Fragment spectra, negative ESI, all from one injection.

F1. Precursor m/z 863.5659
MAIN PEAKS [> 20 %]: 863.567 [C45H84O13P- (precursor)] 283.264 [C18H35O2-] 281.248 [C18H33O2-] | OTHER PEAKS [≤ 20 %]: 241.012 [C6H10O8P-]
-> Likely formula C45H85O13P ([M-H]-, ion C45H84O13P-). Likely class: Glycerophospholipids.

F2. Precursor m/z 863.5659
MAIN PEAKS [> 20 %]: 863.566 [C45H84O13P- (precursor)] | OTHER PEAKS [≤ 20 %]: 281.249 [C18H33O2-] 283.264 [C18H35O2-] 241.012 [C6H10O8P-] 152.996 [C3H6O5P-]
-> Likely formula C45H85O13P ([M-H]-, ion C45H84O13P-). Likely class: Glycerophospholipids.

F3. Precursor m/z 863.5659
MAIN PEAKS [> 20 %]: 863.566 [C45H84O13P- (precursor)] 281.248 [C18H33O2-] 283.264 [C18H35O2-] | OTHER PEAKS [≤ 20 %]: 241.012 [C6H10O8P-]
-> Likely formula C45H85O13P ([M-H]-, ion C45H84O13P-). Likely class: Glycerophospholipids.

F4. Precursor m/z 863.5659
MAIN PEAKS [> 20 %]: 863.566 [C45H84O13P- (precursor)] 281.249 [C18H33O2-] 283.264 [C18H35O2-] | OTHER PEAKS [≤ 20 %]: 241.012 [C6H10O8P-]
-> Likely formula C45H85O13P ([M-H]-, ion C45H84O13P-).

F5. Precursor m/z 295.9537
MAIN PEAKS [> 20 %]: 227.967 [C8H7BrNO2-] 229.964 295.954 [C9H8BrNNaO4- (precursor)] | OTHER PEAKS [≤ 20 %]: 228.969 230.967
-> Likely formula C8H8BrNO2 ([M-H+HCOONa]-, ion C9H8BrNNaO4-). Another ion of the same compound would help confirm this.
